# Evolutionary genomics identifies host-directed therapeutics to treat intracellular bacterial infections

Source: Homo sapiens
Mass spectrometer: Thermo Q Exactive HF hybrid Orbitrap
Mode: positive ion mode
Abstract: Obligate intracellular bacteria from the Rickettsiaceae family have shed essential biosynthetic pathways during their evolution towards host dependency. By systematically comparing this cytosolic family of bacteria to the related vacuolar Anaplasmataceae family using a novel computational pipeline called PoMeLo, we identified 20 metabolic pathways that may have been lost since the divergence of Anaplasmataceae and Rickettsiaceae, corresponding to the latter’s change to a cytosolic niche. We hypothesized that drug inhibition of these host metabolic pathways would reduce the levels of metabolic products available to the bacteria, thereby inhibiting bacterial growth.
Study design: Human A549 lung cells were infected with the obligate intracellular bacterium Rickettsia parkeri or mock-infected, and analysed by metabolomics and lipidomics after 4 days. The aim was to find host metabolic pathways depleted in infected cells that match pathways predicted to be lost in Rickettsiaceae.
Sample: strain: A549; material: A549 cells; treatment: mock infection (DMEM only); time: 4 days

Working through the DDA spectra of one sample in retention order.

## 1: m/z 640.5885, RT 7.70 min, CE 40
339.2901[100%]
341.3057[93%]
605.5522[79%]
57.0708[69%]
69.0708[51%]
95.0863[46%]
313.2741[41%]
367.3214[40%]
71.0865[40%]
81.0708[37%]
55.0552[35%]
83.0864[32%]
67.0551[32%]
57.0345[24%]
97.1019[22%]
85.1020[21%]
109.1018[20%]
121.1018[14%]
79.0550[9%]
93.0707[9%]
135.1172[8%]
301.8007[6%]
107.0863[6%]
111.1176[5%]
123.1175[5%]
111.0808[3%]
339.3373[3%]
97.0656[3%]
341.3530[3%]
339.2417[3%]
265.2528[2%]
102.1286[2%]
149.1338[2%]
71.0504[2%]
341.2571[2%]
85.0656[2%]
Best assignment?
Main product ions: 95.0863 C7H11+, 69.0708 C5H9+, 57.0708 C4H9+. DG 36:1, C39H74O5, [M+NH4]+; diacylglycerol by its class-specific fragments. Only the total of carbons and double bonds is known.

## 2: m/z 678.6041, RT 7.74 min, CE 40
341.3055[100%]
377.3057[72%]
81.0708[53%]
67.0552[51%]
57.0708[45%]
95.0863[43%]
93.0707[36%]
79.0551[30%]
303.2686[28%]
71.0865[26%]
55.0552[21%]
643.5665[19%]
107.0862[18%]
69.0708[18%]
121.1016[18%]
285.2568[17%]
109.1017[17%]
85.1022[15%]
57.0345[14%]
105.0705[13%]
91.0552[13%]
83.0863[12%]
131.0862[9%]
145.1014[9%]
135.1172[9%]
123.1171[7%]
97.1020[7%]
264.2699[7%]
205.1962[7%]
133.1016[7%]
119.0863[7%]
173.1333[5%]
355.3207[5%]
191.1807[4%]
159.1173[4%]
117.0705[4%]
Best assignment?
Main product ions: 95.0863 C7H11+, 93.0707 C7H9+, 81.0708 C6H9+, 79.0551 C6H7+, 67.0552 C5H7+, 57.0708 C4H9+. diacylglycerol; DG 18:0_21:3; C42H76O5; [M+NH4]+.

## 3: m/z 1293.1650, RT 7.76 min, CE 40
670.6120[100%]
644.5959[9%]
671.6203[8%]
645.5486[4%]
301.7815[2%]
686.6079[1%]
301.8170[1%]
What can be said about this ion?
No confident match or formula.

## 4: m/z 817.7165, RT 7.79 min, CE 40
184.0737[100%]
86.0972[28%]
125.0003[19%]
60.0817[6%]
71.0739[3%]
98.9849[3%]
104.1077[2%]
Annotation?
Fragment formulas: 184.0737 C5H15NO4P+, 86.0972 C5H12N+. sphingomyelin; SM 42:0;O2; C47H97N2O6P; [M+H]+.

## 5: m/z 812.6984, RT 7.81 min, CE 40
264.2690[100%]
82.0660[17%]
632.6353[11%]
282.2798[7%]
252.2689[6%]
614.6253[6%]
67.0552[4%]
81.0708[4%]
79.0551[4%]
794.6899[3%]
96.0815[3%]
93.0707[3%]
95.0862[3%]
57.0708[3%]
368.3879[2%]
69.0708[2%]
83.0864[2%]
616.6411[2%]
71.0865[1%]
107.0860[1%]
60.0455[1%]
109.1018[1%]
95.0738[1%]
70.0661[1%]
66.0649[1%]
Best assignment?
HexCer 18:1;O2/24:0, C48H93NO8, [M+H]+; hexosylceramide by its class-specific fragments. Double-bond positions are not determined.

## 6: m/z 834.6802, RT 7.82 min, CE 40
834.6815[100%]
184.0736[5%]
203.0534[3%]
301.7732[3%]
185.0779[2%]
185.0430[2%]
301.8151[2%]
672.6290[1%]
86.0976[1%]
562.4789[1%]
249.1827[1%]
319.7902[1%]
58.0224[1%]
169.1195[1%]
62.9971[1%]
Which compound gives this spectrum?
Not annotated.

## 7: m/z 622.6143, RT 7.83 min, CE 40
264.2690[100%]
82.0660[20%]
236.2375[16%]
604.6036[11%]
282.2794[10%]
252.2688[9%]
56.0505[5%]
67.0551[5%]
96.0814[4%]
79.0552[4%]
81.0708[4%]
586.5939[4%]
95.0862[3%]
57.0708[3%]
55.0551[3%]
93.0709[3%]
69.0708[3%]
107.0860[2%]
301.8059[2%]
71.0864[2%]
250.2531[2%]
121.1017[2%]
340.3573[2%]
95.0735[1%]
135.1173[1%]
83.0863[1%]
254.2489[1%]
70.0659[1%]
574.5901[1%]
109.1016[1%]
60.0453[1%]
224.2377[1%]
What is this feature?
Main product ions: 82.0660 C5H8N+, 56.0505 C3H6N+. Head-group and chain ions give ceramide: Cer 18:1;O2/22:0, C40H79NO3, [M+H]+.

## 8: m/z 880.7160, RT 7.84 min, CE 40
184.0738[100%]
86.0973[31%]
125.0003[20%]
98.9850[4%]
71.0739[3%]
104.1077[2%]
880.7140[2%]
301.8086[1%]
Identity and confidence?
Peaks explained: 184.0738 C5H15NO4P+, 125.0003 C2H6O4P+, 86.0973 C5H12N+. Lipid: PC O-44:4 (C52H98NO7P, [M+H]+). Sum composition; the individual chains are not resolved.

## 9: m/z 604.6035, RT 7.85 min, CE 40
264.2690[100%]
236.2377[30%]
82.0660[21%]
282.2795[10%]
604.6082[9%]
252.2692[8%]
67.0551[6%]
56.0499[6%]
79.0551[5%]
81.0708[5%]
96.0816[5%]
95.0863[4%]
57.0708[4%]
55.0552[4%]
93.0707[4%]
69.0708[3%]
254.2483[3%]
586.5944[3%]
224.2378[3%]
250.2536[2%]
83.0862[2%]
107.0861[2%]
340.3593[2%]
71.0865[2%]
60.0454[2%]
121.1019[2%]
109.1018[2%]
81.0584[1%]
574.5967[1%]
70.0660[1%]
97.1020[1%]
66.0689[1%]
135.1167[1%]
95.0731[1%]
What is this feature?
Assigned ions: 96.0816 C6H10N+, 82.0660 C5H8N+, 81.0708 C6H9+, 79.0551 C6H7+, 67.0551 C5H7+, 56.0499 C3H6N+. Lipid: Cer 40:1;O2 (C40H79NO3, [M+H-H2O]+). Sum composition; the individual chains are not resolved.

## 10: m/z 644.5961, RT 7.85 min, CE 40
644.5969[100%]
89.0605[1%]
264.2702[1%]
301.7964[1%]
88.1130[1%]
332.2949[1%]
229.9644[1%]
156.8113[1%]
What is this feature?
Lipid Cer 40:1;O2 (C40H79NO3, [M+Na]+); chains and positions are not fixed. This ion alone may not settle the call.

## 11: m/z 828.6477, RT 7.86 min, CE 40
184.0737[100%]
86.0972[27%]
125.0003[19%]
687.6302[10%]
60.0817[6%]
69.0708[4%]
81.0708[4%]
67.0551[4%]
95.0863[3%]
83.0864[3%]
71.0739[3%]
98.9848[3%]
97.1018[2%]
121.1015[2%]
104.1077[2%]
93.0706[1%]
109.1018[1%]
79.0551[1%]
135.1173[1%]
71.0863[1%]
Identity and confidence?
Fragment formulas: 184.0737 C5H15NO4P+, 125.0003 C2H6O4P+, 86.0972 C5H12N+, 69.0708 C5H9+, 60.0817 C3H10N+. Composition C47H91NO8P+; not identified further.

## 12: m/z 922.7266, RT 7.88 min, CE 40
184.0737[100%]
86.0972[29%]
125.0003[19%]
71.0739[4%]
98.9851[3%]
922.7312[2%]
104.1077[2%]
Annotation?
Fragments are those of a phosphatidylcholine. Mass fits PC 46:4, C54H100NO8P, as [M+H]+.

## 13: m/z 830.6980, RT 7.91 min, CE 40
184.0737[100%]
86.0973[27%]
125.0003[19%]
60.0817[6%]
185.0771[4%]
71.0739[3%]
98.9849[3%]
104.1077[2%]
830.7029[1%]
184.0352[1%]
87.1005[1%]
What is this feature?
Assigned ions: 184.0737 C5H15NO4P+, 125.0003 C2H6O4P+, 86.0973 C5H12N+, 60.0817 C3H10N+. ether phosphatidylcholine; PC O-40:1; C48H96NO7P; [M+H]+.

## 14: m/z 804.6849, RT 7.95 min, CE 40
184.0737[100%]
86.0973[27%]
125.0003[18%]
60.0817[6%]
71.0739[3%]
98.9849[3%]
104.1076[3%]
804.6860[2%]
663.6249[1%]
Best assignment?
Peaks explained: 184.0737 C5H15NO4P+, 86.0973 C5H12N+. ether phosphatidylcholine; PC O-38:0; C46H94NO7P; [M+H]+.

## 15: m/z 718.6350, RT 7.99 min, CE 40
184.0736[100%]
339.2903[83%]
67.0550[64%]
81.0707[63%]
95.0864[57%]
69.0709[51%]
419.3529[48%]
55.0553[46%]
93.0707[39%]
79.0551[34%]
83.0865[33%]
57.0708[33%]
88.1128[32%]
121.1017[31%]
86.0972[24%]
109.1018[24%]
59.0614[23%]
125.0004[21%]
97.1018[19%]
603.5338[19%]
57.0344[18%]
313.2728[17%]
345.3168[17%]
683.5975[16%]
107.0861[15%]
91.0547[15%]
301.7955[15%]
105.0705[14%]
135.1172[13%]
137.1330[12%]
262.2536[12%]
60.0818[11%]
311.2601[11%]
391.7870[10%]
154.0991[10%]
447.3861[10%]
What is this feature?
Peaks explained: 95.0864 C7H11+, 81.0707 C6H9+, 69.0709 C5H9+, 67.0550 C5H7+. Precursor ion composition C45H84NO5+; no structure assigned.

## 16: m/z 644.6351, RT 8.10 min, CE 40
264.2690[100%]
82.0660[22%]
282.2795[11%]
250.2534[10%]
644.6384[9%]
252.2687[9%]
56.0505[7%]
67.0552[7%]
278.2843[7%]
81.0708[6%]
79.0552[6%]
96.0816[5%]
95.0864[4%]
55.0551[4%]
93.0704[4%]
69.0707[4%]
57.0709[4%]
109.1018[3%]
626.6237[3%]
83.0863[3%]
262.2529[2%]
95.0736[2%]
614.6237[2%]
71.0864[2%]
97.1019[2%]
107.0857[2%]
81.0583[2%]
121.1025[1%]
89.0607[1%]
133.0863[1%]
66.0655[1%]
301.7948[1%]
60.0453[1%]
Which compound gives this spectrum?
Main product ions: 96.0816 C6H10N+, 82.0660 C5H8N+, 81.0708 C6H9+, 79.0552 C6H7+, 67.0552 C5H7+, 56.0505 C3H6N+. ceramide; Cer 18:1;O2/25:1; C43H83NO3; [M+H-H2O]+.

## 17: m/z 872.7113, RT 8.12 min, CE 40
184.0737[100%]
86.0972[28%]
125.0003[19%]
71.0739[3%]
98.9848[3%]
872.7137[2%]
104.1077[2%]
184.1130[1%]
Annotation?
Fragments: 184.0737 C5H15NO4P+, 125.0003 C2H6O4P+, 86.0972 C5H12N+. [M+H]+ of PC 42:1, C50H98NO8P (rule-based lipid annotation).

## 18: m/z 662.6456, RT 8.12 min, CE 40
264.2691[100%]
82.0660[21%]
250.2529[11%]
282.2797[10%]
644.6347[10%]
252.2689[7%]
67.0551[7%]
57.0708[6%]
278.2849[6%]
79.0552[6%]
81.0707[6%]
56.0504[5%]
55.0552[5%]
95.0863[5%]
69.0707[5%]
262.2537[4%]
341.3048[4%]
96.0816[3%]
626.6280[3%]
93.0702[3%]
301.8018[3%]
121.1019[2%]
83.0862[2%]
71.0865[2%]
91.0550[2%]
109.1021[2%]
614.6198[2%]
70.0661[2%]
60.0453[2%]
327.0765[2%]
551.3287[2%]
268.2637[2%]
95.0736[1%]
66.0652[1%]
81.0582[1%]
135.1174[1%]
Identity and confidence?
Assigned ions: 82.0660 C5H8N+, 81.0707 C6H9+, 79.0552 C6H7+, 67.0551 C5H7+, 57.0708 C4H9+, 56.0504 C3H6N+. Lipid: Cer 18:1;O2/25:1 (C43H83NO3, [M+H]+).
